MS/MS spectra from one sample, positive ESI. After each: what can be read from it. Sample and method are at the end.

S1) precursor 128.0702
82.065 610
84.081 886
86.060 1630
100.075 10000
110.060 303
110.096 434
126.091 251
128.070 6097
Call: Composition C6H10NO2+; not identified further. Confidence 1.00. Eluted at 4.3 min.
Assigned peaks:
82.065 = C5H8N+ loss of CH2O2
84.081 = C5H10N+ loss of CO2
86.060 = C4H8NO+ loss of C2H2O
100.075 = C5H10NO+ loss of CO
128.070 = precursor

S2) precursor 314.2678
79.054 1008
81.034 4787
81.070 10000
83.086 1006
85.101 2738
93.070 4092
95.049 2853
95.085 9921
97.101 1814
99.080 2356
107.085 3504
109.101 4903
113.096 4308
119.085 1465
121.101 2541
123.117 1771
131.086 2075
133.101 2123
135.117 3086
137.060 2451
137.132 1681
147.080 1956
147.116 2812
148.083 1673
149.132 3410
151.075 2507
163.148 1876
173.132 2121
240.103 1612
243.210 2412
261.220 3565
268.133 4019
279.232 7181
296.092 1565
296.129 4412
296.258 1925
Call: Ion C18H36NO3+, likely [M+NH4]+ of C18H32O3; structure open. Confidence 0.91. Eluted at 4.0 min.
Assigned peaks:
79.054 = C6H7+
81.034 = C5H5O+
81.070 = C6H9+
83.086 = C6H11+
85.101 = C6H13+
93.070 = C7H9+
95.049 = C6H7O+
95.085 = C7H11+
97.101 = C7H13+
99.080 = C6H11O+
107.085 = C8H11+
109.101 = C8H13+
113.096 = C7H13O+
119.085 = C9H11+
121.101 = C9H13+
123.117 = C9H15+
131.086 = C10H11+
133.101 = C10H13+
135.117 = C10H15+
137.060 = C8H9O2+
137.132 = C10H17+
147.080 = C10H11O+
147.116 = C11H15+
149.132 = C11H17+
151.075 = C9H11O2+
163.148 = C12H19+
243.210 = C18H27+ loss of H9NO3
261.220 = C18H29O+ loss of 2 H2O + NH3
279.232 = C18H31O2+ loss of H2O + NH3
296.258 = C18H34NO2+ loss of H2O

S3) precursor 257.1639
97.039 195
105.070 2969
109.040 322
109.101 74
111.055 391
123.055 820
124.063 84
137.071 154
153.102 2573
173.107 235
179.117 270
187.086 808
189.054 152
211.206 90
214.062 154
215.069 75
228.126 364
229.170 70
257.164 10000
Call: Ion C16H21N2O+, likely [M+H]+ of C16H20N2O; structure open. Confidence 0.82. Eluted at 4.2 min.
Assigned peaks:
97.039 = C4H5N2O+
105.070 = C8H9+
109.040 = C5H5N2O+
111.055 = C5H7N2O+
123.055 = C6H7N2O+
137.071 = C7H9N2O+
153.102 = C8H13N2O+
173.107 = C11H13N2+ loss of C5H8O
179.117 = C10H15N2O+ loss of C6H6
187.086 = C11H11N2O+ loss of C5H10
228.126 = C14H16N2O+•
257.164 = precursor

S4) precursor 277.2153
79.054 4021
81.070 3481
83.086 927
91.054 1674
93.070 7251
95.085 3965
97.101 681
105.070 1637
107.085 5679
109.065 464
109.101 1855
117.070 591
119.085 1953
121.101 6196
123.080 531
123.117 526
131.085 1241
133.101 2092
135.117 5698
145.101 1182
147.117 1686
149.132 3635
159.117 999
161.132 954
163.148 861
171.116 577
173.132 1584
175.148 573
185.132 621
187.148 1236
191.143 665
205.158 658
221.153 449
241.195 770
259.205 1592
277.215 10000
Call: Composition C18H29O2+; not identified further. Confidence 1.00. Eluted at 4.2 min.
Assigned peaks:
79.054 = C6H7+
81.070 = C6H9+
83.086 = C6H11+
91.054 = C7H7+
93.070 = C7H9+
95.085 = C7H11+
97.101 = C7H13+
105.070 = C8H9+
107.085 = C8H11+
109.065 = C7H9O+
109.101 = C8H13+
117.070 = C9H9+
119.085 = C9H11+
121.101 = C9H13+
123.080 = C8H11O+
123.117 = C9H15+
131.085 = C10H11+
133.101 = C10H13+
135.117 = C10H15+
145.101 = C11H13+
147.117 = C11H15+
149.132 = C11H17+
159.117 = C12H15+
161.132 = C12H17+
163.148 = C12H19+
173.132 = C13H17+
175.148 = C13H19+
187.148 = C14H19+ loss of C4H10O2
191.143 = C13H19O+ loss of C5H10O
205.158 = C14H21O+ loss of C4H8O
221.153 = C14H21O2+ loss of C4H8
241.195 = C18H25+ loss of 2 H2O
259.205 = C18H27O+ loss of H2O
277.215 = precursor

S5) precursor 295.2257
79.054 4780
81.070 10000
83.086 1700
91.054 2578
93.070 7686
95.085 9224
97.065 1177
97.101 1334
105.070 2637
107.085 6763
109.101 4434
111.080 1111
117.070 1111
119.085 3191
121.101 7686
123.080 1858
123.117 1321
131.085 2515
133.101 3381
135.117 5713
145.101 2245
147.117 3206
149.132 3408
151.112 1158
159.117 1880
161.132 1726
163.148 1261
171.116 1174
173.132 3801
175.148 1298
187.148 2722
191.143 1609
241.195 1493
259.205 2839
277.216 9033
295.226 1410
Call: Composition C18H31O3+; not identified further. Confidence 1.00. Eluted at 4.2 min.
Assigned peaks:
79.054 = C6H7+
81.070 = C6H9+
83.086 = C6H11+
91.054 = C7H7+
93.070 = C7H9+
95.085 = C7H11+
97.065 = C6H9O+
97.101 = C7H13+
105.070 = C8H9+
107.085 = C8H11+
109.101 = C8H13+
111.080 = C7H11O+
117.070 = C9H9+
119.085 = C9H11+
121.101 = C9H13+
123.080 = C8H11O+
123.117 = C9H15+
131.085 = C10H11+
133.101 = C10H13+
135.117 = C10H15+
145.101 = C11H13+
147.117 = C11H15+
149.132 = C11H17+
151.112 = C10H15O+
159.117 = C12H15+
161.132 = C12H17+
163.148 = C12H19+
175.148 = C13H19+
191.143 = C13H19O+
241.195 = C18H25+ loss of 3 H2O
259.205 = C18H27O+ loss of 2 H2O
277.216 = C18H29O2+ loss of H2O
295.226 = precursor

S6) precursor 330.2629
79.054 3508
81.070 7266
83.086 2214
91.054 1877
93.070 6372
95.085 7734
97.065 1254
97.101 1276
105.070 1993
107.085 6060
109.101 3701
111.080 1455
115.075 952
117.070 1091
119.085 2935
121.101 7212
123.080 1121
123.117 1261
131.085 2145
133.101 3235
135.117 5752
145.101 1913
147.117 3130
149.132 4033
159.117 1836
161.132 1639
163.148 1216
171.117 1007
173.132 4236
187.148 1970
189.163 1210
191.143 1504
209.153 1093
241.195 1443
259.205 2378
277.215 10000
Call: Ion C18H36NO4+, likely [M+NH4]+ of C18H32O4; structure open. Likely class: Fatty Acyls. Confidence 0.92. Eluted at 4.2 min.
Assigned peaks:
79.054 = C6H7+
81.070 = C6H9+
83.086 = C6H11+
91.054 = C7H7+
93.070 = C7H9+
95.085 = C7H11+
97.065 = C6H9O+
97.101 = C7H13+
105.070 = C8H9+
107.085 = C8H11+
109.101 = C8H13+
111.080 = C7H11O+
115.075 = C6H11O2+
117.070 = C9H9+
119.085 = C9H11+
121.101 = C9H13+
123.080 = C8H11O+
123.117 = C9H15+
131.085 = C10H11+
133.101 = C10H13+
135.117 = C10H15+
145.101 = C11H13+
147.117 = C11H15+
149.132 = C11H17+
159.117 = C12H15+
161.132 = C12H17+
163.148 = C12H19+
171.117 = C13H15+
173.132 = C13H17+
241.195 = C18H25+ loss of H11NO4
259.205 = C18H27O+ loss of H9NO3
277.215 = C18H29O2+ loss of 2 H2O + NH3

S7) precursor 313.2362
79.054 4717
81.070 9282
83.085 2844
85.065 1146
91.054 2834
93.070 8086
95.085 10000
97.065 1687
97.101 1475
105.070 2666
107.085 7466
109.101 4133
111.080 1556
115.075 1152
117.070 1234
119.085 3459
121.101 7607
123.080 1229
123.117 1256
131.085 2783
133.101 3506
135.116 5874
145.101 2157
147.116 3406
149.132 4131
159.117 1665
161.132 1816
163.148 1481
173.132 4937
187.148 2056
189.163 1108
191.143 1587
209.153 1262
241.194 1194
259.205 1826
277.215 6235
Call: Composition C18H33O4+; not identified further. Confidence 1.00. Eluted at 4.2 min.
Assigned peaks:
79.054 = C6H7+
81.070 = C6H9+
83.085 = C6H11+
85.065 = C5H9O+
91.054 = C7H7+
93.070 = C7H9+
95.085 = C7H11+
97.065 = C6H9O+
97.101 = C7H13+
105.070 = C8H9+
107.085 = C8H11+
109.101 = C8H13+
111.080 = C7H11O+
115.075 = C6H11O2+
117.070 = C9H9+
119.085 = C9H11+
121.101 = C9H13+
123.080 = C8H11O+
123.117 = C9H15+
131.085 = C10H11+
133.101 = C10H13+
135.116 = C10H15+
145.101 = C11H13+
147.116 = C11H15+
149.132 = C11H17+
159.117 = C12H15+
161.132 = C12H17+
163.148 = C12H19+
209.153 = C13H21O2+
241.194 = C18H25+ loss of H8O4
259.205 = C18H27O+ loss of 3 H2O
277.215 = C18H29O2+ loss of 2 H2O

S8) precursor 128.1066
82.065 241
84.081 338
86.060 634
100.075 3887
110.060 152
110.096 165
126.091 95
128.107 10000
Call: Composition C7H14NO+; not identified further. Confidence 1.00. Eluted at 4.3 min.
Assigned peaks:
82.065 = C5H8N+ loss of C2H6O
84.081 = C5H10N+ loss of C2H4O
86.060 = C4H8NO+ loss of C3H6
100.075 = C5H10NO+ loss of C2H4
110.096 = C7H12N+ loss of H2O
128.107 = precursor

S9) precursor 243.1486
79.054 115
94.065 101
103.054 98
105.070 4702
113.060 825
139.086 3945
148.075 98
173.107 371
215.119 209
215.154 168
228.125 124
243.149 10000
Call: Composition C15H19N2O+; not identified further. Confidence 1.00. Eluted at 3.9 min.
Assigned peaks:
105.070 = C8H9+
139.086 = C7H11N2O+
173.107 = C11H13N2+ loss of C4H6O
243.149 = precursor

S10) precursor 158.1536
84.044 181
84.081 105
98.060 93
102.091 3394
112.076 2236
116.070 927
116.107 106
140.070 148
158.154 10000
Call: Ion C9H20NO+, likely [M+H]+ of C9H19NO; structure open. Confidence 0.92. Eluted at 3.7 min.
Chance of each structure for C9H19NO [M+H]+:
N,N-dibutylformamide, CCCCN(C=O)CCCC 11%
N-(2-methylpropyl)pentanamide, CCCCC(=O)NCC(C)C 4%
not listed 85%
Assigned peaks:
102.091 = C5H12NO+ loss of C4H8
158.154 = precursor

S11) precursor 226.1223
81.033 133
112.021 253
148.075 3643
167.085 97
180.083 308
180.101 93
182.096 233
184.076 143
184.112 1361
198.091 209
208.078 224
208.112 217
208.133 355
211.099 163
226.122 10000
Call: Ion C15H16NO+, likely [M+H]+ of C15H15NO; structure open. Confidence 0.78. Eluted at 3.6 min.
Assigned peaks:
148.075 = C9H10NO+ loss of C6H6
182.096 = C13H12N+ loss of C2H4O
184.112 = C13H14N+ loss of C2H2O
198.091 = C13H12NO+ loss of C2H4
208.112 = C15H14N+ loss of H2O
226.122 = precursor

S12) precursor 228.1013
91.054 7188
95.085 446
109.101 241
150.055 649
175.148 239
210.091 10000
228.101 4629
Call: Ion C14H14NO2+, likely [M+H]+ of C14H13NO2; structure open. Confidence 0.94. Eluted at 3.7 min.
Assigned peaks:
91.054 = C7H7+
150.055 = C8H8NO2+ loss of C6H6
210.091 = C14H12NO+ loss of H2O
228.101 = precursor

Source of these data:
Instrument: Q Exactive
Run type: standard
Material: coffee stain extract
Extract: methanol-water (1:1)
Method: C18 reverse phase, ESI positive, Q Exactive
Study: phase2 1000 teeth
